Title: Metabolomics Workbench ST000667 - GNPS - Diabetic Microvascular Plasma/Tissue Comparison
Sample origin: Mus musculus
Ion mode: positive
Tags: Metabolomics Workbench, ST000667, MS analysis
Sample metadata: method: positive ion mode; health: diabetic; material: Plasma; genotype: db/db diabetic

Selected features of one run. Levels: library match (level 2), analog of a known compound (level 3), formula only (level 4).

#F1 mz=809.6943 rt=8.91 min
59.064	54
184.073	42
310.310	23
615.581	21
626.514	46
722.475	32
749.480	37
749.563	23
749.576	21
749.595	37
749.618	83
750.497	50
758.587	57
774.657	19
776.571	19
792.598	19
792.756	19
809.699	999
Unassigned.

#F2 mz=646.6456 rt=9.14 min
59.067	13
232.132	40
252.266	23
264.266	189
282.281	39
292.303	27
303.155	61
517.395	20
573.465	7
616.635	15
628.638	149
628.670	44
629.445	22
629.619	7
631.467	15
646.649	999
Fragments are those of a ceramide. Mass fits Cer 18:1;O2/25:0, C43H85NO3, as [M+H-H2O]+. Double-bond positions are not determined.
Peak formulas, by exact mass: 282.281: C18H36NO+ | 628.638: C43H82NO+ loss of H2O | 646.649: C43H84NO2+ precursor

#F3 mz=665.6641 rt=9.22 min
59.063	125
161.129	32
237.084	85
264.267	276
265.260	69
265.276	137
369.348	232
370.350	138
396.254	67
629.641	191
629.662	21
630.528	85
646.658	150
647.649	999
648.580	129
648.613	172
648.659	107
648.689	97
Unassigned.

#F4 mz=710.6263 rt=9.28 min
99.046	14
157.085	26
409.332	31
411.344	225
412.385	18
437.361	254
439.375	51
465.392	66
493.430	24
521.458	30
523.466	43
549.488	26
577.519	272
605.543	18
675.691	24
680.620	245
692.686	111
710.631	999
Composition C43H84NO6+; not identified further. Class: Glycerolipids. Confidence 1.00.
Peak formulas, by exact mass: 409.332: C25H45O4+ | 437.361: C27H49O4+ | 465.392: C29H53O4+ | 521.458: C33H61O4+ loss of C10H23NO2 | 549.488: C35H65O4+ loss of C8H19NO2 | 577.519: C37H69O4+ loss of C6H15NO2 | 680.620: C42H82NO5+ loss of CH2O | 710.631: C43H84NO6+ precursor

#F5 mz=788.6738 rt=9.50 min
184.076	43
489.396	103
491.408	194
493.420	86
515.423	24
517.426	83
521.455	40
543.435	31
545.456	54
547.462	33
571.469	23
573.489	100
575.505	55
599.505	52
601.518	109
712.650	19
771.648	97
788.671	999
Composition C49H90NO6+; not identified further. Confidence 1.00.
Peak formulas, by exact mass: 184.076: C12H10NO+ | 489.396: C31H53O4+ | 491.408: C31H55O4+ | 517.426: C33H57O4+ | 521.455: C33H61O4+ | 545.456: C35H61O4+ | 547.462: C34H61NO4+• | 571.469: C37H63O4+ | 573.489: C37H65O4+ | 575.505: C37H67O4+ | 599.505: C39H67O4+ loss of C10H23NO2 | 601.518: C39H69O4+ loss of C10H21NO2 | 771.648: C49H87O6+ loss of NH3 | 788.671: C49H90NO6+ precursor

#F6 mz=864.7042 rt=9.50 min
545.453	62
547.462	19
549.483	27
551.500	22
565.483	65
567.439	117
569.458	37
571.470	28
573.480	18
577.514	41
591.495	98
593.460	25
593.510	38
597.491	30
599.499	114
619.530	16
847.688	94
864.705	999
Level 3: TG 52:8 | C55H90O6 | [M+NH4]+. Sum composition; the individual chains are not resolved.
Peak formulas, by exact mass: 547.462: C34H61NO4+• | 565.483: C35H65O5+ | 567.439: C37H59O4+ | 569.458: C37H61O4+ | 571.470: C37H63O4+ | 591.495: C37H67O5+ | 593.460: C39H61O4+ | 597.491: C39H65O4+ | 619.530: C39H71O5+ | 864.705: C55H94NO6+ precursor

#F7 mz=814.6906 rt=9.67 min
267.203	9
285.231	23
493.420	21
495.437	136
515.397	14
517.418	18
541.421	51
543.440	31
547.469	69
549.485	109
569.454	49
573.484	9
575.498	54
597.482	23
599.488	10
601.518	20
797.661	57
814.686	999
Level 3: TG 48:5 | C51H88O6 | [M+NH4]+.
Peak formulas, by exact mass: 515.397: C32H53NO4+• | 543.440: C35H59O4+ | 549.485: C35H65O4+ | 569.454: C37H61O4+ | 573.484: C37H65O4+ | 601.518: C39H69O4+ | 797.661: C51H89O6+ loss of NH3 | 814.686: C51H92NO6+ precursor

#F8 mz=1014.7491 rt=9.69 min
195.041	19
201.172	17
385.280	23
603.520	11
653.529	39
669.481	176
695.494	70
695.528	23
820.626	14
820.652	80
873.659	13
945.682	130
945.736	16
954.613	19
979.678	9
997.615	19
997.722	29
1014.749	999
No annotation.

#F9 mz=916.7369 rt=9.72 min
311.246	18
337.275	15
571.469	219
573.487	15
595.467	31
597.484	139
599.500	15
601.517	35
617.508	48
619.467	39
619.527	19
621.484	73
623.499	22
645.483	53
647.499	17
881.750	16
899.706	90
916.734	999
[M+NH4]+ of TG 56:10, C59H94O6 (rule-based lipid annotation). Only the total of carbons and double bonds is known.
Peak formulas, by exact mass: 337.275: C21H37O3+ | 571.469: C37H63O4+ | 573.487: C37H65O4+ | 597.484: C39H65O4+ | 601.517: C39H69O4+ | 619.527: C39H71O5+ | 916.734: C59H98NO6+ precursor

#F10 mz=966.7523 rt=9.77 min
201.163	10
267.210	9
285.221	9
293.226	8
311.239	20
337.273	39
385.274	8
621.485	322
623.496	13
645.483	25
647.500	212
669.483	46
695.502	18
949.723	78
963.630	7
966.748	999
triacylglycerol; TG 60:13; C63H96O6; [M+NH4]+. Only the total of carbons and double bonds is known.
Peak formulas, by exact mass: 311.239: C22H31O+ | 337.273: C21H37O3+ | 621.485: C41H65O4+ | 647.500: C43H67O4+ | 695.502: C47H67O4+ | 949.723: C63H97O6+ loss of NH3 | 966.748: C63H100NO6+ precursor

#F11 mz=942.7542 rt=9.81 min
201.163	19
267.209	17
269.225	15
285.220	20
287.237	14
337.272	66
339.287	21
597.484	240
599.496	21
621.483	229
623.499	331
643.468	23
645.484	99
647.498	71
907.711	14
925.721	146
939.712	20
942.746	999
Formula only (level 4): ion C61H100NO6+; adduct uncertain.
Peak formulas, by exact mass: 201.163: C15H21+ | 267.209: C20H27+ | 269.225: C20H29+ | 285.220: C20H29O+ | 287.237: C20H31O+ | 337.272: C21H37O3+ | 645.484: C43H65O4+ | 942.746: C61H100NO6+ precursor

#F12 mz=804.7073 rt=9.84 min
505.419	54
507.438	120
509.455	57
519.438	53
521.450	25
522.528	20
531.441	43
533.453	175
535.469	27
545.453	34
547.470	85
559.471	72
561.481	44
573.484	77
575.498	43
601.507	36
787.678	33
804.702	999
The ion is best explained as C50H94NO6+.
Peak formulas, by exact mass: 507.438: C32H59O4+ | 509.455: C32H61O4+ | 519.438: C33H59O4+ | 522.528: C34H68NO2+ | 531.441: C34H59O4+ | 535.469: C34H63O4+ | 545.453: C35H61O4+ | 547.470: C35H63O4+ | 559.471: C36H63O4+ | 601.507: C38H67NO4+• | 787.678: C50H91O6+ loss of NH3 | 804.702: C50H94NO6+ precursor

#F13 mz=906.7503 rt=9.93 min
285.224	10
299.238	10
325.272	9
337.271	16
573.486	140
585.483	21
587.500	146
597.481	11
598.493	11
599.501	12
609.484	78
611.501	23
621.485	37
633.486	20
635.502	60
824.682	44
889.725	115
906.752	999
Level 3: TG 55:8 | C58H96O6 | [M+NH4]+.
Peak formulas, by exact mass: 299.238: C21H31O+ | 325.272: C20H37O3+ | 573.486: C37H65O4+ | 587.500: C38H67O4+ | 599.501: C39H67O4+ | 609.484: C40H65O4+ | 611.501: C40H67O4+ | 621.485: C41H65O4+ | 633.486: C42H65O4+ | 635.502: C42H67O4+ | 889.725: C58H97O6+ loss of NH3 | 906.752: C58H100NO6+ precursor

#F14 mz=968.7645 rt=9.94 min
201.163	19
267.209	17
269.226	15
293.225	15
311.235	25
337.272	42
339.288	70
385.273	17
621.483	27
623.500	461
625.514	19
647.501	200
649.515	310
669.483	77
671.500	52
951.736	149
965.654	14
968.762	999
Formula only (level 4): ion C63H102NO6+; adduct uncertain.
Peak formulas, by exact mass: 201.163: C15H21+ | 311.235: C22H31O+ | 337.272: C21H37O3+ | 339.288: C21H39O3+ | 623.500: C41H67O4+ | 647.501: C43H67O4+ | 671.500: C45H67O4+ | 968.762: C63H102NO6+ precursor

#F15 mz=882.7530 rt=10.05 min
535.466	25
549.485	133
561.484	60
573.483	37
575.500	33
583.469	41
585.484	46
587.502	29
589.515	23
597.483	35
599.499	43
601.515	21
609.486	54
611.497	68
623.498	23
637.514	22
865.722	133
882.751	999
triacylglycerol; TG 53:6; C56H96O6; [M+NH4]+.
Peak formulas, by exact mass: 549.485: C35H65O4+ | 561.484: C36H65O4+ | 575.500: C37H67O4+ | 583.469: C38H63O4+ | 587.502: C38H67O4+ | 589.515: C38H69O4+ | 609.486: C40H65O4+ | 882.751: C56H100NO6+ precursor

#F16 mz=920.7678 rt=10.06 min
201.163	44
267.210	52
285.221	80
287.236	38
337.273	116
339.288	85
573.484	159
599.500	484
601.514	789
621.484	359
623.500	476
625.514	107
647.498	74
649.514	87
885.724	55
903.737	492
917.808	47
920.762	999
Level 3: TG 56:8 | C59H98O6 | [M+NH4]+. Only the total of carbons and double bonds is known.
Peak formulas, by exact mass: 201.163: C15H21+ | 267.210: C20H27+ | 285.221: C20H29O+ | 287.236: C20H31O+ | 337.273: C21H37O3+ | 339.288: C21H39O3+ | 573.484: C37H65O4+ | 599.500: C39H67O4+ | 621.484: C41H65O4+ | 920.762: C59H102NO6+ precursor

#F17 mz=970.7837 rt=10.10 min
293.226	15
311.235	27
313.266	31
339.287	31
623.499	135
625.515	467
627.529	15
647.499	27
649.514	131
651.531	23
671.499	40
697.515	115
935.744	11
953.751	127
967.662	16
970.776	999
Precursor ion composition C63H104NO6+; no structure assigned.
Peak formulas, by exact mass: 311.235: C22H31O+ | 339.287: C21H39O3+ | 697.515: C47H69O4+ | 970.776: C63H104NO6+ precursor

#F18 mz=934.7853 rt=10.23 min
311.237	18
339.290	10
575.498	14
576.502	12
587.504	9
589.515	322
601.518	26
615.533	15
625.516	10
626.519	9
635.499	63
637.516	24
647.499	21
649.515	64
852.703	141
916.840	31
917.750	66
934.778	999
The ion is best explained as C60H104NO6+.
Peak formulas, by exact mass: 311.237: C22H31O+ | 589.515: C38H69O4+ | 601.518: C39H69O4+ | 615.533: C40H71O4+ | 637.516: C42H69O4+ | 852.703: C54H94NO6+ loss of C6H10 | 934.778: C60H104NO6+ precursor

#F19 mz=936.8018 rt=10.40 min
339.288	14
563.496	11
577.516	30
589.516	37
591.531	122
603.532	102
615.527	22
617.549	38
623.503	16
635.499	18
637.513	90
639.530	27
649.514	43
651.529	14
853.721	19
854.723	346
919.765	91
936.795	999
Composition C60H106NO6+; not identified further. Class: Glycerolipids. Confidence 0.99.
Peak formulas, by exact mass: 339.288: C21H39O3+ | 577.516: C37H69O4+ | 589.516: C38H69O4+ | 603.532: C39H71O4+ | 617.549: C40H73O4+ | 623.503: C41H67O4+ | 854.723: C54H96NO6+ loss of C6H10 | 936.795: C60H106NO6+ precursor

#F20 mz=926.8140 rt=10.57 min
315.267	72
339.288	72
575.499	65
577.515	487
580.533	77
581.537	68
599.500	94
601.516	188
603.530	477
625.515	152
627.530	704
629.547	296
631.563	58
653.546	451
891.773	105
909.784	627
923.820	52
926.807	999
The ion is best explained as C59H108NO6+.
Peak formulas, by exact mass: 315.267: C22H35O+ | 339.288: C21H39O3+ | 580.533: C36H70NO4+ | 599.500: C39H67O4+ | 601.516: C39H69O4+ | 625.515: C41H69O4+ | 629.547: C41H73O4+ | 631.563: C41H75O4+ | 926.807: C59H108NO6+ precursor

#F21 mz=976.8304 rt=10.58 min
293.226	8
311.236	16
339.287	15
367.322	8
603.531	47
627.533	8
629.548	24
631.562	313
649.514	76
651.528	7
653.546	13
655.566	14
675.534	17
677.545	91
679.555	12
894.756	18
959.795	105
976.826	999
Composition C63H110NO6+; not identified further. Class: Glycerolipids. Confidence 0.99.
Peak formulas, by exact mass: 311.236: C22H31O+ | 339.287: C21H39O3+ | 603.531: C39H71O4+ | 629.548: C41H73O4+ | 631.562: C41H75O4+ | 655.566: C43H75O4+ | 675.534: C45H71O4+ | 894.756: C57H100NO6+ loss of C6H10 | 976.826: C63H110NO6+ precursor

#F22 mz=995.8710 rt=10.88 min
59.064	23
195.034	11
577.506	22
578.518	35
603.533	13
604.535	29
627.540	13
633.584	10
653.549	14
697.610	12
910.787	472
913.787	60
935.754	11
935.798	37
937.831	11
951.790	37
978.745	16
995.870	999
Composition C63H115N2O6+; not identified further. This ion alone may not settle the call. Confidence 0.95.
Peak formulas, by exact mass: 910.787: C58H104NO6+ loss of C5H11N | 913.787: C61H103NO4+• | 995.870: C63H115N2O6+ precursor

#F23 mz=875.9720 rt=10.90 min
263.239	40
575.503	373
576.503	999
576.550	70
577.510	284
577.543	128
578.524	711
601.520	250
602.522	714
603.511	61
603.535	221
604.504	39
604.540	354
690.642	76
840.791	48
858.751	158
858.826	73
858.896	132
No confident match or formula.

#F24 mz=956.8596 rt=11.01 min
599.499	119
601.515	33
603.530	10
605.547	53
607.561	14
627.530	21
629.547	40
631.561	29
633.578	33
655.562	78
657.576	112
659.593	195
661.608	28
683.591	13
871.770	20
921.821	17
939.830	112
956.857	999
Formula only (level 4): ion C61H114NO6+; adduct uncertain.
Peak formulas, by exact mass: 605.547: C39H73O4+ | 629.547: C41H73O4+ | 633.578: C41H77O4+ | 871.770: C56H103O6+ loss of C5H11N | 956.857: C61H114NO6+ precursor

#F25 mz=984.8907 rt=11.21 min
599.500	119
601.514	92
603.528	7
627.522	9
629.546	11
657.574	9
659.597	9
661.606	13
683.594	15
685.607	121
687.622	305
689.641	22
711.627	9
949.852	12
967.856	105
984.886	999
Precursor ion composition C63H118NO6+; no structure assigned.
Peak formulas, by exact mass: 683.594: C45H79O4+ | 689.641: C45H85O4+ | 984.886: C63H118NO6+ precursor

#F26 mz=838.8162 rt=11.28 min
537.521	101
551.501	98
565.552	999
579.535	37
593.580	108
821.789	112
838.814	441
Lipid TG O-50:0 (C53H104O5, [M+NH4]+), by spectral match. Sum composition; the individual chains are not resolved.
Peak formulas, by exact mass: 537.521: C35H69O3+ | 838.814: C53H108NO5+ precursor

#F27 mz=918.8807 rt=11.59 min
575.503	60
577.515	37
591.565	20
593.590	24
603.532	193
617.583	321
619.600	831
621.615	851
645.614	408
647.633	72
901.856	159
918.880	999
Best ion formula, uncertain: C59H116NO5+.
Peak formulas, by exact mass: 617.583: C41H77O3+ | 619.600: C41H79O3+ | 621.615: C41H81O3+ | 645.614: C43H81O3+ | 647.633: C43H83O3+ | 901.856: C59H113O5+ loss of NH3 | 918.880: C59H116NO5+ precursor

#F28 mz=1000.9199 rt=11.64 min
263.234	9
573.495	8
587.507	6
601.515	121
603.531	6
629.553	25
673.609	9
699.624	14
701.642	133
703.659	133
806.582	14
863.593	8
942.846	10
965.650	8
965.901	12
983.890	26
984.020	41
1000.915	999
[M+NH4]+ of TG 61:3, C64H118O6 (rule-based lipid annotation). Only the total of carbons and double bonds is known.
Peak formulas, by exact mass: 587.507: C38H67O4+ | 629.553: C41H73O4+ | 673.609: C44H81O4+ | 701.642: C46H85O4+ | 703.659: C46H87O4+ | 942.846: C60H112NO6+ loss of C4H10

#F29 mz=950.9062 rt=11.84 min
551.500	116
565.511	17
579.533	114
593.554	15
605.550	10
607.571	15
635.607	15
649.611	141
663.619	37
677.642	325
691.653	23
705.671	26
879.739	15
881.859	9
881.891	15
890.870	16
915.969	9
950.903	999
triacylglycerol; TG 57:0; C60H116O6; [M+NH4]+.
Peak formulas, by exact mass: 579.533: C37H71O4+ | 593.554: C38H73O4+ | 649.611: C42H81O4+ | 677.642: C44H85O4+ | 881.891: C57H117O5+ loss of C3H3NO | 950.903: C60H120NO6+ precursor
